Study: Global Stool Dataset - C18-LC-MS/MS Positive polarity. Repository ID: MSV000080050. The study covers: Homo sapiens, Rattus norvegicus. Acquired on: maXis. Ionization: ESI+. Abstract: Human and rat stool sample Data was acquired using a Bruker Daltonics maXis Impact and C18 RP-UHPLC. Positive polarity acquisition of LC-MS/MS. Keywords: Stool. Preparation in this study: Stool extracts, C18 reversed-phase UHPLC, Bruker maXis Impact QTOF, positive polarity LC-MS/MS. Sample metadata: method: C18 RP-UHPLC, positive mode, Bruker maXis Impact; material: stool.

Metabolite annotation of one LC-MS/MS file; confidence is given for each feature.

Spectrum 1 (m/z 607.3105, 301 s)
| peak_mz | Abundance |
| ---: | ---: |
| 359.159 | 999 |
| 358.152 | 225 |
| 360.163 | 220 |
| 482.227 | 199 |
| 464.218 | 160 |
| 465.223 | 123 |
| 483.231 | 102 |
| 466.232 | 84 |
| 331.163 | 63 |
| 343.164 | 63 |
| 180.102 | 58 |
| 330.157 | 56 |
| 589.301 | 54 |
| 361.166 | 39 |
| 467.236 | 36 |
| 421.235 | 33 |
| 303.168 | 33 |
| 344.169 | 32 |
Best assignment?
Likely formula C33H42N4O7 ([M+H]+, ion C33H43N4O7+).
Peak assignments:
- 589.301: C33H41N4O6+ (H2O lost)
- 483.231: C30H31N2O4+ (C3H12N2O3 lost)
- 482.227: C26H32N3O6+ (C7H11NO lost)
- 466.232: C26H32N3O5+ (C7H11NO2 lost)
- 180.102: C10H14NO2+

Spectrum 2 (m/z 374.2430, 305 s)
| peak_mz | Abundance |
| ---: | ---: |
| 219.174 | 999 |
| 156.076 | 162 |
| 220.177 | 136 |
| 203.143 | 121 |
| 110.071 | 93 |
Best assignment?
Likely formula C21H31N3O3 ([M+H]+, ion C21H32N3O3+). Likely class: Carboxylic acids and derivatives.
Peak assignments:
- 219.174: C15H23O+ (C6H9N3O2 lost)
- 203.143: C14H19O+ (C7H13N3O2 lost)
- 156.076: C6H10N3O2+
- 110.071: C5H8N3+
Candidates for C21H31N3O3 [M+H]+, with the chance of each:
- CC(C)(C)c1cc(CNC(Cc2cnc[nH]2)C(=O)O)cc(C(C)(C)C)c1O (in silico) (20%)
- none of these (80%)

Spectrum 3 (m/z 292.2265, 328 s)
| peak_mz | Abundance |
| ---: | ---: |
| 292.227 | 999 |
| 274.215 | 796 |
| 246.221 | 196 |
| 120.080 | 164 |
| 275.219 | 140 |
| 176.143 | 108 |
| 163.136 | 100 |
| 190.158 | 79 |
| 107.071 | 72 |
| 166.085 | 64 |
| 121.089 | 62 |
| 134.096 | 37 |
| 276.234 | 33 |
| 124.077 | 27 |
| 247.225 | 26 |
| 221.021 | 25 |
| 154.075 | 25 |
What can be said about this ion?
Likely formula C18H29NO2 ([M+H]+, ion C18H30NO2+).
Peak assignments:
- 292.227: precursor
- 274.215: C18H28NO+ (H2O lost)
- 246.221: C17H28N+ (CH2O2 lost)
- 190.158: C13H20N+ (C5H10O2 lost)
- 176.143: C12H18N+ (C6H12O2 lost)
- 166.085: C9H12NO2+ (C9H18 lost)
- 134.096: C9H12N+ (C9H18O2 lost)
- 120.080: C8H10N+ (C10H20O2 lost)

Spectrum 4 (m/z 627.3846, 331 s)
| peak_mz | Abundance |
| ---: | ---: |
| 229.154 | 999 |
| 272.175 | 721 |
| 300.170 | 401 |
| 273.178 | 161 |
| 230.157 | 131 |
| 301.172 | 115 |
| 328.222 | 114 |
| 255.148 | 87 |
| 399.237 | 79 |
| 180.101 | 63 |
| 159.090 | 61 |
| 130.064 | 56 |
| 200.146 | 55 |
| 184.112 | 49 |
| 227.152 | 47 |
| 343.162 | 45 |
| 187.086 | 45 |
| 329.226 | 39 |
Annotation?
Likely formula C33H50N6O6 ([M+H]+, ion C33H51N6O6+). Likely class: Polypeptides.
Peak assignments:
- 272.175: C16H22N3O+
- 229.154: C11H21N2O3+
- 200.146: C14H18N+
- 187.086: C11H11N2O+
- 184.112: C13H14N+
- 180.101: C10H14NO2+
- 159.090: C10H11N2+
- 130.064: C9H8N+

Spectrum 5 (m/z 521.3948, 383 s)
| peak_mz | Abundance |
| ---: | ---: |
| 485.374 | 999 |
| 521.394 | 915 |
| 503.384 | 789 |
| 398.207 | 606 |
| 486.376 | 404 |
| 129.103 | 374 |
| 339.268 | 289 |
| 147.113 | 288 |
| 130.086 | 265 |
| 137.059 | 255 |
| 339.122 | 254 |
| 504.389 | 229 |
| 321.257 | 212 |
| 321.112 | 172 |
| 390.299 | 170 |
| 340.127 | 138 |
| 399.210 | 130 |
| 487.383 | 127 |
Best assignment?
Composition C30H53N2O5+; not identified further.
Peak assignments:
- 521.394: precursor
- 503.384: C30H51N2O4+ (H2O lost)
- 485.374: C30H49N2O3+ (2 H2O lost)
- 390.299: C24H40NO3+ (C6H13NO2 lost)
- 339.268: C19H35N2O3+ (C11H18O2 lost)
- 321.257: C19H33N2O2+
- 147.113: C6H15N2O2+
- 137.059: C8H9O2+
- 130.086: C6H12NO2+
- 129.103: C6H13N2O+
Candidates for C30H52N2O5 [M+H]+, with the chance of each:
- Lys-CDCA, CC(CCC(=O)NC(CCCCN)C(=O)O)C1CCC2C3C(O)CC4CC(O)CCC4(C)C3CCC12C (10%)
- Lys-DCA, CC(CCC(=O)NC(CCCCN)C(=O)O)C1CCC2C3CCC4CC(O)CCC4(C)C3CC(O)C12C (8%)
- CC(CCC(=O)NCCCCC(N)C(=O)O)C1CCC2C3C(O)CC4CC(O)CCC4(C)C3CCC12C (in silico) (5%)
- none of these (77%)

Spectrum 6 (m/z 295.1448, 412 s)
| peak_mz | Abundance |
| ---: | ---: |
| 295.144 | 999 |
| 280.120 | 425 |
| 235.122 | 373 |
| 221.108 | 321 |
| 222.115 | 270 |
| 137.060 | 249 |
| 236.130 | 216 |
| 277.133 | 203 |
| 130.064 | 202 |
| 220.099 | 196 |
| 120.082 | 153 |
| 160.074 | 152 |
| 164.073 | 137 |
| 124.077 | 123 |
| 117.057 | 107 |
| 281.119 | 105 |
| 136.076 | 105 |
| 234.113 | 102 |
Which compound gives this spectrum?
Composition C18H19N2O2+; not identified further. Likely class: Indoles and derivatives.
Peak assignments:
- 295.144: precursor
- 277.133: C18H17N2O+ (H2O lost)
- 235.122: C16H15N2+ (C2H4O2 lost)
- 221.108: C15H13N2+ (C3H6O2 lost)
- 160.074: C10H10NO+ (C8H9NO lost)
- 137.060: C8H9O2+ (C10H10N2 lost)
- 136.076: C8H10NO+ (C10H9NO lost)
- 130.064: C9H8N+ (C9H11NO2 lost)
- 124.077: C7H10NO+ (C11H9NO lost)
- 120.082: C8H10N+ (C10H9NO2 lost)

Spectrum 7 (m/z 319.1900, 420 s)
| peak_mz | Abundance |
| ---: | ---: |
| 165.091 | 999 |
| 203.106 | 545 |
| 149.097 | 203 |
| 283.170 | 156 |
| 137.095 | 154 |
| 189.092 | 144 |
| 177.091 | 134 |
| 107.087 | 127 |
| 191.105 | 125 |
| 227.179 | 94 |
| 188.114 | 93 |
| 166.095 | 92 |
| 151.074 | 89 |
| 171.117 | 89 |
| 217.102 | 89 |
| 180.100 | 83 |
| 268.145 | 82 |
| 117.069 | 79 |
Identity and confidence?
Likely formula C19H26O4 ([M+H]+, ion C19H27O4+).
Peak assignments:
- 283.170: C19H23O2+ (2 H2O lost)
- 227.179: C17H23+ (C2H4O4 lost)
- 217.102: C17H13+ (C2H14O4 lost)
- 203.106: C13H15O2+ (C6H12O2 lost)
- 191.105: C12H15O2+ (C7H12O2 lost)
- 189.092: C12H13O2+ (C7H14O2 lost)
- 177.091: C11H13O2+ (C8H14O2 lost)
- 171.117: C13H15+ (C6H12O4 lost)
- 165.091: C10H13O2+ (C9H14O2 lost)
- 151.074: C9H11O2+ (C10H16O2 lost)
- 149.097: C10H13O+ (C9H14O3 lost)
- 137.095: C9H13O+ (C10H14O3 lost)
- 117.069: C9H9+
- 107.087: C8H11+

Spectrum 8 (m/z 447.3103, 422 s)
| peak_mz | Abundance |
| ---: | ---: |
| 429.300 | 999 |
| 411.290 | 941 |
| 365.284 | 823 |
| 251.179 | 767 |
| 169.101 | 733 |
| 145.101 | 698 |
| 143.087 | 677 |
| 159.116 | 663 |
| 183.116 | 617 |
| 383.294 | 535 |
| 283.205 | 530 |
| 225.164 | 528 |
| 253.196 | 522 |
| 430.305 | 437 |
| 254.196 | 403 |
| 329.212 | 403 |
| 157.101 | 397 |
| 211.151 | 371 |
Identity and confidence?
Ion formula probably C27H43O5+.
Peak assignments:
- 429.300: C27H41O4+ (H2O lost)
- 411.290: C27H39O3+ (2 H2O lost)
- 383.294: C26H39O2+ (CH2O2 + H2O lost)
- 365.284: C26H37O+ (CH6O4 lost)
- 329.212: C21H29O3+ (C6H14O2 lost)
- 283.205: C20H27O+ (C7H16O4 lost)
- 253.196: C19H25+ (C8H18O5 lost)
- 225.164: C17H21+
- 183.116: C14H15+
- 169.101: C13H13+
- 159.116: C12H15+
- 157.101: C12H13+
- 145.101: C11H13+
- 143.087: C11H11+

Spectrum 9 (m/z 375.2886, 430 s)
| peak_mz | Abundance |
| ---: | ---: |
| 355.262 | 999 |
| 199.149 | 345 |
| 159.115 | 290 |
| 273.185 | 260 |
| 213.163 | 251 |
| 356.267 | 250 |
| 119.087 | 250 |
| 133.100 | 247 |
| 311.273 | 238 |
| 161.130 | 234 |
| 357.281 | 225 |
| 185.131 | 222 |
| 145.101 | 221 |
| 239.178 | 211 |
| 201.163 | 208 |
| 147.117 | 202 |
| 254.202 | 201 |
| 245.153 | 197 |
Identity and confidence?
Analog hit: cholic acid | CC(CCC(=O)O)C1CCC2C3C(O)CC4CC(O)CCC4(C)C3CC(O)C12C | [M+H-2H2O]+ | delta +2.0157 | +H2. Ion formula C24H39O3+. Likely change: two more hydrogens (a reduced form). The link is tentative.
Peak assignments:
- 357.281: C24H37O2+ (H2O lost)
- 273.185: C18H25O2+ (C6H14O lost)
- 245.153: C16H21O2+ (C8H18O lost)
- 213.163: C16H21+ (C8H18O3 lost)
- 201.163: C15H21+ (C9H18O3 lost)
- 199.149: C15H19+ (C9H20O3 lost)
- 185.131: C14H17+ (C10H22O3 lost)
- 159.115: C12H15+
- 147.117: C11H15+
- 145.101: C11H13+
- 133.100: C10H13+
- 119.087: C9H11+

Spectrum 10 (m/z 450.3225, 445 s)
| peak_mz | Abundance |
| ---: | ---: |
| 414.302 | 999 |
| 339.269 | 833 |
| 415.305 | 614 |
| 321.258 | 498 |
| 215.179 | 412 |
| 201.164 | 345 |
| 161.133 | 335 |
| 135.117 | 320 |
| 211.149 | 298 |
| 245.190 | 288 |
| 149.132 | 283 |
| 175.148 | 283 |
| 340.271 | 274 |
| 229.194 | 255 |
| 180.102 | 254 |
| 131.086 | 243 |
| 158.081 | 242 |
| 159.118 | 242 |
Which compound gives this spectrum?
Formula C26H43NO5, ion [M+H]+. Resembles glycodeoxycholic acid (CC(CCC(=O)NCC(=O)O)C1CCC2C3CCC4CC(O)CCC4(C)C3CC(O)C12C) but not peak for peak; possibly an isomer.
Peak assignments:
- 414.302: C26H40NO3+ (2 H2O lost)
- 339.269: C24H35O+ (C2H9NO4 lost)
- 321.258: C24H33+ (C2H11NO5 lost)
- 245.190: C17H25O+
- 229.194: C17H25+
- 215.179: C16H23+
- 211.149: C16H19+
- 201.164: C15H21+
- 175.148: C13H19+
- 161.133: C12H17+
- 159.118: C12H15+
- 158.081: C7H12NO3+
- 149.132: C11H17+
- 135.117: C10H15+

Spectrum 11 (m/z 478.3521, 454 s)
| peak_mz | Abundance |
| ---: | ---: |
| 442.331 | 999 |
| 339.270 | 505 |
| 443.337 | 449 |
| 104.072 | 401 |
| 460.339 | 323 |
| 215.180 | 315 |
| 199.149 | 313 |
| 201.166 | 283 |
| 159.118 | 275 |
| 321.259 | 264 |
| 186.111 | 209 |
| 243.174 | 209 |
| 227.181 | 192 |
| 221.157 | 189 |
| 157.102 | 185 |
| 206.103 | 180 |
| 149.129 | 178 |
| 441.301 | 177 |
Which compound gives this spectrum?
Likely formula C28H47NO5 ([M+H]+, ion C28H48NO5+). Likely class: Steroids and steroid derivatives.
Peak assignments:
- 460.339: C28H46NO4+ (H2O lost)
- 442.331: C28H44NO3+ (2 H2O lost)
- 243.174: C17H23O+
- 227.181: C17H23+
- 215.180: C16H23+
- 206.103: C8H16NO5+
- 201.166: C15H21+
- 199.149: C15H19+
- 186.111: C9H16NO3+
- 159.118: C12H15+
- 157.102: C12H13+
- 104.072: C4H10NO2+
Candidates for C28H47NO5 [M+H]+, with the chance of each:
- CCOC(=O)CNC(=O)CCC(C)C1CCC2C3CCC4CC(O)CCC4(C)C3CC(O)C12C (10%)
- CC(CCC(=O)NCCCC(=O)O)C1CCC2C3C(O)CC4CCCCC4(C)C3CC(O)C12C (in silico) (8%)
- CC(CCC(=O)NCCCC(=O)O)C1CCC2C3CCC4CC(O)CCC4(C)C3CC(O)C12C (in silico) (6%)
- none of these (76%)

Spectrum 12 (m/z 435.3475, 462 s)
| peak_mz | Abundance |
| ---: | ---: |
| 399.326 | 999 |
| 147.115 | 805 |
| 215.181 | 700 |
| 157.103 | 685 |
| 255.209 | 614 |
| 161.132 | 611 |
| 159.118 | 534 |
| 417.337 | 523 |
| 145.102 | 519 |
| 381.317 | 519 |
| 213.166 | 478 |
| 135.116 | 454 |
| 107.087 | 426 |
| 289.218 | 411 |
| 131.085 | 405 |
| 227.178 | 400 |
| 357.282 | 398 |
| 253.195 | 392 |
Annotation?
Composition C27H47O4+; not identified further.
Peak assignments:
- 417.337: C27H45O3+ (H2O lost)
- 399.326: C27H43O2+ (2 H2O lost)
- 381.317: C27H41O+ (3 H2O lost)
- 357.282: C24H37O2+ (C3H10O2 lost)
- 289.218: C19H29O2+ (C8H18O2 lost)
- 227.178: C17H23+
- 215.181: C16H23+
- 213.166: C16H21+
- 161.132: C12H17+
- 159.118: C12H15+
- 157.103: C12H13+
- 147.115: C11H15+
- 145.102: C11H13+
- 135.116: C10H15+
- 131.085: C10H11+
- 107.087: C8H11+

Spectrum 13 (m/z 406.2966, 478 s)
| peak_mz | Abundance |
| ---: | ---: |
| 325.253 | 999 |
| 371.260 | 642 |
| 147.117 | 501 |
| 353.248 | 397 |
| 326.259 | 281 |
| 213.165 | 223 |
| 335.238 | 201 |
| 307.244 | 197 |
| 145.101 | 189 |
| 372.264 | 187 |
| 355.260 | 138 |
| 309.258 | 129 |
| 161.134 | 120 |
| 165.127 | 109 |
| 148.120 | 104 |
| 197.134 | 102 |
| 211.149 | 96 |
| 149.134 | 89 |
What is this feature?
Likely formula C24H36O4 ([M+NH4]+, ion C24H40NO4+).
Peak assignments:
- 371.260: C24H35O3+ (H2O + NH3 lost)
- 353.248: C24H33O2+ (2 H2O + NH3 lost)
- 335.238: C24H31O+ (H9NO3 lost)
- 325.253: C23H33O+ (CH7NO3 lost)
- 309.258: C23H33+ (CH7NO4 lost)
- 307.244: C23H31+ (CH9NO4 lost)
- 213.165: C16H21+ (C8H19NO4 lost)
- 211.149: C16H19+ (C8H21NO4 lost)
- 197.134: C15H17+
- 165.127: C11H17O+
- 161.134: C12H17+
- 149.134: C11H17+
- 147.117: C11H15+
- 145.101: C11H13+
Candidates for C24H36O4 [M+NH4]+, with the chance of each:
- 3,12-Diketocholanic acid, CC(CCC(=O)O)C1CCC2C3CCC4CC(=O)CCC4(C)C3CC(=O)C12C (45%)
- 3,7-Diketocholanic acid, CC(CCC(=O)O)C1CCC2C3C(=O)CC4CC(=O)CCC4(C)C3CCC12C (7%)
- none of these (48%)

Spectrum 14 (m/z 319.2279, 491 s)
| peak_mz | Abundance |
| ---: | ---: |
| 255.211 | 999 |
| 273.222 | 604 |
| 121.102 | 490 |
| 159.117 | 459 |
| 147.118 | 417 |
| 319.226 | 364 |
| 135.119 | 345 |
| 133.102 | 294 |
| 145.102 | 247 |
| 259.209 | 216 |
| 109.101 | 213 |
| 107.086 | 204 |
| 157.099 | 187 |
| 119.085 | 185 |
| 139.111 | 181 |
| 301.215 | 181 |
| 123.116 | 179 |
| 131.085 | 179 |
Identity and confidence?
Composition C20H31O3+; not identified further.
Peak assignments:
- 319.226: precursor
- 301.215: C20H29O2+ (H2O lost)
- 273.222: C19H29O+ (CH2O2 lost)
- 255.211: C19H27+ (CH2O2 + H2O lost)
- 159.117: C12H15+ (C8H16O3 lost)
- 147.118: C11H15+ (C9H16O3 lost)
- 145.102: C11H13+ (C9H18O3 lost)
- 139.111: C9H15O+ (C11H16O2 lost)
- 135.119: C10H15+ (C10H16O3 lost)
- 133.102: C10H13+ (C10H18O3 lost)
- 131.085: C10H11+ (C10H20O3 lost)
- 123.116: C9H15+ (C11H16O3 lost)
- 121.102: C9H13+ (C11H18O3 lost)
- 119.085: C9H11+
- 109.101: C8H13+
- 107.086: C8H11+

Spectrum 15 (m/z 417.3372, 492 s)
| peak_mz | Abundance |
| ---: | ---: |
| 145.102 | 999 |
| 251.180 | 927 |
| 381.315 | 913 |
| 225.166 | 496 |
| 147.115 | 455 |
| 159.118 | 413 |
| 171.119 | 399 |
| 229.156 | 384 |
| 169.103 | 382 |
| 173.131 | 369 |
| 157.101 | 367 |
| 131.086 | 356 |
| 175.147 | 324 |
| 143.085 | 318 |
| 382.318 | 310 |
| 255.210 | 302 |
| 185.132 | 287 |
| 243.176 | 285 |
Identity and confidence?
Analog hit: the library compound | CC(CCCC(C)C1CCC2C3C(O)CC4CC(O)C(O)CC4(C)C3CC(O)C12C)C(=O)O | [M+H-2H2O]+ | delta -13.9793 | +H2 -O. Ion formula C27H45O3+. The link is tentative.
Peak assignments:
- 381.315: C27H41O+ (2 H2O lost)
- 255.210: C19H27+ (C8H18O3 lost)
- 243.176: C17H23O+ (C10H22O2 lost)
- 229.156: C16H21O+ (C11H24O2 lost)
- 225.166: C17H21+ (C10H24O3 lost)
- 185.132: C14H17+
- 173.131: C13H17+
- 169.103: C13H13+
- 159.118: C12H15+
- 157.101: C12H13+
- 147.115: C11H15+
- 145.102: C11H13+
- 143.085: C11H11+
- 131.086: C10H11+

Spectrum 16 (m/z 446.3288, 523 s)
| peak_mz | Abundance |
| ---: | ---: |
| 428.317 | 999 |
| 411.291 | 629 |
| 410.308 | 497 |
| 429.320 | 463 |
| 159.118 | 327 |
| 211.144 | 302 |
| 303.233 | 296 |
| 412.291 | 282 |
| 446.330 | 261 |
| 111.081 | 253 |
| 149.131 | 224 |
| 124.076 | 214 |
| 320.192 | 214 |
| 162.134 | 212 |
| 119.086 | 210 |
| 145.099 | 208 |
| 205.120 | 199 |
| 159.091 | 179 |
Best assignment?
Composition C27H44NO4+; not identified further.
Peak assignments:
- 446.330: precursor
- 428.317: C27H42NO3+ (H2O lost)
- 411.291: C27H39O3+ (H2O + NH3 lost)
- 410.308: C27H40NO2+ (2 H2O lost)
- 303.233: C20H31O2+ (C7H13NO2 lost)
- 205.120: C13H17O2+
- 159.118: C12H15+
- 149.131: C11H17+
- 124.076: C7H10NO+
- 119.086: C9H11+
- 111.081: C7H11O+

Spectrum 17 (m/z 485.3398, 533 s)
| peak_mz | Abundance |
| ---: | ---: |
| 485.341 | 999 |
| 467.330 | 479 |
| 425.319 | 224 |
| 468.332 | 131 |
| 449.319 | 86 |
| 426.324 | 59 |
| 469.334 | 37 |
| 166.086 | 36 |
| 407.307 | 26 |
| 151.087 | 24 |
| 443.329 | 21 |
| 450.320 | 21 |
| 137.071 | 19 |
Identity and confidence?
Likely formula C29H44N2O4 ([M+H]+, ion C29H45N2O4+). Likely class: Steroids and steroid derivatives.
Peak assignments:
- 485.341: precursor
- 467.330: C29H43N2O3+ (H2O lost)
- 449.319: C29H41N2O2+ (2 H2O lost)
- 443.329: C27H43N2O3+ (C2H2O lost)
- 425.319: C27H41N2O2+ (C2H4O2 lost)
- 407.307: C27H39N2O+ (C2H6O3 lost)
- 166.086: C9H12NO2+
- 151.087: C8H11N2O+
- 137.071: C7H9N2O+
Candidates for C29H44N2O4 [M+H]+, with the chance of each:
- CC(CCC(=O)Nc1ncccc1O)C1CCC2C3CCC4CC(O)CCC4(C)C3CC(O)C12C (in silico) (7%)
- CC(CCC(=O)Nc1ncccc1O)C1CCC2C3C(O)CC4CC(O)CCC4(C)C3CCC12C (in silico) (5%)
- CC(CCC(=O)Nc1ncccc1O)C1CCC2C3CC(O)C4CC(O)CCC4(C)C3CCC12C (in silico) (3%)
- none of these (85%)

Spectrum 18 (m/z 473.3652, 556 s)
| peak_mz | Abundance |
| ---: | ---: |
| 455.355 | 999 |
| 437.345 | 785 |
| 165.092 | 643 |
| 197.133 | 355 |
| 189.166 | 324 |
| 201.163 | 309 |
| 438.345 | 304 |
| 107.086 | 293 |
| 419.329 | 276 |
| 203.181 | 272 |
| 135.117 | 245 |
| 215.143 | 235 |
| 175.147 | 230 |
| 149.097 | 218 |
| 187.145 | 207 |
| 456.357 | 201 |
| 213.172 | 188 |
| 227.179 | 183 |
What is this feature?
Composition C30H49O4+; not identified further.
Peak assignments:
- 455.355: C30H47O3+ (H2O lost)
- 437.345: C30H45O2+ (2 H2O lost)
- 419.329: C30H43O+ (3 H2O lost)
- 227.179: C17H23+
- 215.143: C15H19O+
- 203.181: C15H23+
- 201.163: C15H21+
- 197.133: C15H17+
- 189.166: C14H21+
- 175.147: C13H19+
- 165.092: C10H13O2+
- 149.097: C10H13O+
- 135.117: C10H15+
- 107.086: C8H11+

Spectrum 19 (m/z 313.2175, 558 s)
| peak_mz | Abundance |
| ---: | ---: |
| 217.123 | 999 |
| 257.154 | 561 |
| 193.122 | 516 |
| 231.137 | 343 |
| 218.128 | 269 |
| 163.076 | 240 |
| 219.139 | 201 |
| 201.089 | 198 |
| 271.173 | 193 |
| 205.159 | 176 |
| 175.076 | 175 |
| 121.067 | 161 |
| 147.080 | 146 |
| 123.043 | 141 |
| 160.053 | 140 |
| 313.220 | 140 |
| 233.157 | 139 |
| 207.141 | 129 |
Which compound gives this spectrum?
Composition C21H29O2+; not identified further.
Peak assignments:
- 313.220: precursor
- 271.173: C18H23O2+ (C3H6 lost)
- 257.154: C17H21O2+ (C4H8 lost)
- 231.137: C15H19O2+ (C6H10 lost)
- 219.139: C14H19O2+ (C7H10 lost)
- 217.123: C14H17O2+ (C7H12 lost)
- 205.159: C14H21O+ (C7H8O lost)
- 201.089: C13H13O2+ (C8H16 lost)
- 193.122: C12H17O2+ (C9H12 lost)
- 175.076: C11H11O2+ (C10H18 lost)
- 163.076: C10H11O2+ (C11H18 lost)
- 147.080: C10H11O+ (C11H18O lost)
- 123.043: C7H7O2+ (C14H22 lost)
Candidates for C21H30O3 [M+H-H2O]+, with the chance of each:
- 11-Hydroxy-THC, CCCCCc1cc(O)c2c(c1)OC(C)(C)C1CCC(CO)=CC21 (30%)
- 7-Hydroxycannabidiol, C=C(C)C1CCC(CO)=CC1c1c(O)cc(CCCCC)cc1O (14%)
- Cannabielsoin, C=C(C)C1CCC(C)(O)C2Oc3cc(CCCCC)cc(O)c3C12 (12%)
- 6beta-hydroxycannabidiol, C=C(C)C1CC(O)C(C)=CC1c1c(O)cc(CCCCC)cc1O (9%)
- CCCCCc1cc(O)c2c(c1)OC(C)(CC(O)C=C(C)C)C=C2 (6%)
- none of these (29%)

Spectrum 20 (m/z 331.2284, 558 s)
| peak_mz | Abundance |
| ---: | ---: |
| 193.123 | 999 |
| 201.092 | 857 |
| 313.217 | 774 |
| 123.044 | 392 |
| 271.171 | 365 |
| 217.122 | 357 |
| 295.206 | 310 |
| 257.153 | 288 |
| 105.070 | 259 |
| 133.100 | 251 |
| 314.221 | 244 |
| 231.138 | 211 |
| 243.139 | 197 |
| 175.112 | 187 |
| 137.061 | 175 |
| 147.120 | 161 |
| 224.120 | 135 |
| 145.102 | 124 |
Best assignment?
Composition C21H31O3+; not identified further.
Peak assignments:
- 313.217: C21H29O2+ (H2O lost)
- 295.206: C21H27O+ (2 H2O lost)
- 271.171: C18H23O2+ (C3H8O lost)
- 257.153: C17H21O2+ (C4H10O lost)
- 243.139: C16H19O2+ (C5H12O lost)
- 231.138: C15H19O2+ (C6H12O lost)
- 217.122: C14H17O2+ (C7H14O lost)
- 201.092: C13H13O2+ (C8H18O lost)
- 193.123: C12H17O2+ (C9H14O lost)
- 175.112: C12H15O+ (C9H16O2 lost)
- 145.102: C11H13+ (C10H18O3 lost)
- 137.061: C8H9O2+ (C13H22O lost)
- 133.100: C10H13+ (C11H18O3 lost)
- 123.044: C7H7O2+
- 105.070: C8H9+

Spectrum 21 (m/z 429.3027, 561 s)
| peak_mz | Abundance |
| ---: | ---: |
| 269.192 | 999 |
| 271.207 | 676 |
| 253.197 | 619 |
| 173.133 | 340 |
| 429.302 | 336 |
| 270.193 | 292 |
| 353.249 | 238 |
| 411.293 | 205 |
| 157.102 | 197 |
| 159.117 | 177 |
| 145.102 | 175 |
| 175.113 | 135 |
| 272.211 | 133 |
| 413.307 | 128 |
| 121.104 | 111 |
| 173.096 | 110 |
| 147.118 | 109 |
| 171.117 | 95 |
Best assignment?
Composition C27H41O4+; not identified further.
Peak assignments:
- 429.302: precursor
- 411.293: C27H39O3+ (H2O lost)
- 353.249: C24H33O2+ (C3H8O2 lost)
- 271.207: C19H27O+ (C8H14O3 lost)
- 269.192: C19H25O+ (C8H16O3 lost)
- 253.197: C19H25+ (C8H16O4 lost)
- 175.113: C12H15O+
- 173.133: C13H17+
- 173.096: C12H13O+
- 171.117: C13H15+
- 159.117: C12H15+
- 157.102: C12H13+
- 147.118: C11H15+
- 145.102: C11H13+

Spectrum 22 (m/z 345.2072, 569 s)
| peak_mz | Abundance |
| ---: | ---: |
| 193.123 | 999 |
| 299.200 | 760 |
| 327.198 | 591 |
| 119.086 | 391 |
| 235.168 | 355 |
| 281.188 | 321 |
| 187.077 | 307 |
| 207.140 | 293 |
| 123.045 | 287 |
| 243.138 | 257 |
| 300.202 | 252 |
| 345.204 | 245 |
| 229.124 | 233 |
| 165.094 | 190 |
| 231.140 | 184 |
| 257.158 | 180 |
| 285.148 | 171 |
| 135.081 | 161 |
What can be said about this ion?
Composition C21H29O4+; not identified further.
Peak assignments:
- 345.204: precursor
- 327.198: C21H27O3+ (H2O lost)
- 299.200: C20H27O2+ (CH2O2 lost)
- 285.148: C18H21O3+ (C3H8O lost)
- 281.188: C20H25O+ (CH2O2 + H2O lost)
- 243.138: C16H19O2+ (C5H10O2 lost)
- 235.168: C15H23O2+ (C6H6O2 lost)
- 231.140: C15H19O2+ (C6H10O2 lost)
- 229.124: C15H17O2+ (C6H12O2 lost)
- 207.140: C13H19O2+ (C8H10O2 lost)
- 193.123: C12H17O2+ (C9H12O2 lost)
- 187.077: C12H11O2+ (C9H18O2 lost)
- 135.081: C9H11O+
- 123.045: C7H7O2+
- 119.086: C9H11+

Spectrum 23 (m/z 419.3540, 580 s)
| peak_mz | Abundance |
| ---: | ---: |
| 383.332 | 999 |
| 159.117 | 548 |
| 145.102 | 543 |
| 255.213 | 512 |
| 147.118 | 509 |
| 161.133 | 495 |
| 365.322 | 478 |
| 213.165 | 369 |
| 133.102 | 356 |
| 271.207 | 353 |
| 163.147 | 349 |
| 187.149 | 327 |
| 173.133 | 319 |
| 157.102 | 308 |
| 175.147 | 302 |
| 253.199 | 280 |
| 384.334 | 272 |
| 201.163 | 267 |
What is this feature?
Composition C27H47O3+; not identified further. Likely class: Steroids and steroid derivatives.
Peak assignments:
- 383.332: C27H43O+ (2 H2O lost)
- 365.322: C27H41+ (3 H2O lost)
- 213.165: C16H21+
- 201.163: C15H21+
- 187.149: C14H19+
- 175.147: C13H19+
- 173.133: C13H17+
- 163.147: C12H19+
- 161.133: C12H17+
- 159.117: C12H15+
- 157.102: C12H13+
- 147.118: C11H15+
- 145.102: C11H13+
- 133.102: C10H13+

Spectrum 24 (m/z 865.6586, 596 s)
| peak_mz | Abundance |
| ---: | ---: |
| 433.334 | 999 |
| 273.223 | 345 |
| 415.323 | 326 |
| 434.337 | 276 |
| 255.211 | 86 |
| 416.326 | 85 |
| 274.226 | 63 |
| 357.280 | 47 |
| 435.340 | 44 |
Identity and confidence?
Composition C54H89O8+; not identified further.
Peak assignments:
- 433.334: C27H45O4+
- 415.323: C27H43O3+
- 357.280: C24H37O2+
- 273.223: C19H29O+
- 255.211: C19H27+

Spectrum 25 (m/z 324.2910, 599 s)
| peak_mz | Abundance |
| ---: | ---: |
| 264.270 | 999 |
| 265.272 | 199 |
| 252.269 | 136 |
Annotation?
Composition C20H38NO2+; not identified further. Likely class: Sphingolipids.
Peak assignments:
- 264.270: C18H34N+ (C2H4O2 lost)
- 252.269: C17H34N+ (C3H4O2 lost)

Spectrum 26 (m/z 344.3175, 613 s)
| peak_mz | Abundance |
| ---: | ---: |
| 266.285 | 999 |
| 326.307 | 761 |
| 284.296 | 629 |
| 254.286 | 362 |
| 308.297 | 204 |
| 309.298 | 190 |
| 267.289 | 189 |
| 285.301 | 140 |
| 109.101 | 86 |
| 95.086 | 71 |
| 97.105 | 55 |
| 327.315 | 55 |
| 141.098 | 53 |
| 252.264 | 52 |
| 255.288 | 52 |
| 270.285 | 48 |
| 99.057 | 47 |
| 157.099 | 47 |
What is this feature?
[M+H]+ of Cer 20:0;O2, C20H41NO3.
Peak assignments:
- 326.307: C20H40NO2+ (H2O lost)
- 308.297: C20H38NO+ (2 H2O lost)
- 284.296: C18H38NO+ (C2H4O2 lost)
- 266.285: C18H36N+ (C2H6O3 lost)
- 254.286: C17H36N+ (C3H6O3 lost)
- 109.101: C8H13+
- 95.086: C7H11+

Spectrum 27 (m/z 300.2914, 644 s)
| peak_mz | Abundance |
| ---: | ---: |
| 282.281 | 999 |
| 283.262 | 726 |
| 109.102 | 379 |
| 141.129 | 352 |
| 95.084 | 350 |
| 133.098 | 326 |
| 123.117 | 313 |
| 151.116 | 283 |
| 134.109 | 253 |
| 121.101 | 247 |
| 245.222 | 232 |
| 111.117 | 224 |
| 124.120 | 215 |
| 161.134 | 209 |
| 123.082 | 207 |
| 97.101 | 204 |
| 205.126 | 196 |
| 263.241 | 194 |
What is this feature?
Composition C18H38NO2+; not identified further.
Peak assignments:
- 283.262: C18H35O2+ (NH3 lost)
- 282.281: C18H36NO+ (H2O lost)
- 161.134: C12H17+ (C6H21NO2 lost)
- 141.129: C9H17O+ (C9H21NO lost)
- 123.117: C9H15+ (C9H23NO2 lost)
- 123.082: C8H11O+ (C10H27NO lost)
- 121.101: C9H13+ (C9H25NO2 lost)
- 111.117: C8H15+ (C10H23NO2 lost)
- 109.102: C8H13+ (C10H25NO2 lost)
- 97.101: C7H13+

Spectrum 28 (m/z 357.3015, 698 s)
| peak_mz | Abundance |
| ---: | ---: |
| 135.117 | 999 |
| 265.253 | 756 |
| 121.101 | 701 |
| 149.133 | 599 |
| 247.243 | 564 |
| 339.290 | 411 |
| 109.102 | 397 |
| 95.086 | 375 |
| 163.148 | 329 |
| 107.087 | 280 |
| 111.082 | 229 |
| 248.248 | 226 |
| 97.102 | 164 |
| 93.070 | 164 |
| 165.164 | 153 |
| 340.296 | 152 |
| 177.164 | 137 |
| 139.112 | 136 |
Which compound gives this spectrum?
[M+H]+ of C21H40O4. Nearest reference: MG 18:1; the fit is partial.
Peak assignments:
- 339.290: C21H39O3+ (H2O lost)
- 265.253: C18H33O+ (C3H8O3 lost)
- 247.243: C18H31+ (C3H10O4 lost)
- 177.164: C13H21+ (C8H20O4 lost)
- 165.164: C12H21+ (C9H20O4 lost)
- 163.148: C12H19+ (C9H22O4 lost)
- 149.133: C11H17+
- 139.112: C9H15O+
- 135.117: C10H15+
- 121.101: C9H13+
- 111.082: C7H11O+
- 109.102: C8H13+
- 107.087: C8H11+
- 97.102: C7H13+
- 95.086: C7H11+
- 93.070: C7H9+

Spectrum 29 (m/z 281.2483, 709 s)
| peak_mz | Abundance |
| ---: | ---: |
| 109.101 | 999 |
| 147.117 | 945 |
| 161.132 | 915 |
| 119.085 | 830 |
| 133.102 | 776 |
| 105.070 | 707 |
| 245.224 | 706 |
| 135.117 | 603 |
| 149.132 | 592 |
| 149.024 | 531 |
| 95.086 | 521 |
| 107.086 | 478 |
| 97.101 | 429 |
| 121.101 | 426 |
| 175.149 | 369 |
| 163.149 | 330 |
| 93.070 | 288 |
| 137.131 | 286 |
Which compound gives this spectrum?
Tentative: FA 18:2 (C18H32O2, [M+H]+).
Peak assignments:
- 245.224: C18H29+ (2 H2O lost)
- 163.149: C12H19+ (C6H14O2 lost)
- 149.132: C11H17+ (C7H16O2 lost)
- 147.117: C11H15+ (C7H18O2 lost)
- 137.131: C10H17+ (C8H16O2 lost)
- 135.117: C10H15+ (C8H18O2 lost)
- 133.102: C10H13+ (C8H20O2 lost)
- 121.101: C9H13+ (C9H20O2 lost)
- 119.085: C9H11+ (C9H22O2 lost)
- 109.101: C8H13+ (C10H20O2 lost)
- 107.086: C8H11+ (C10H22O2 lost)
- 105.070: C8H9+ (C10H24O2 lost)
- 97.101: C7H13+ (C11H20O2 lost)
- 95.086: C7H11+ (C11H22O2 lost)
- 93.070: C7H9+ (C11H24O2 lost)
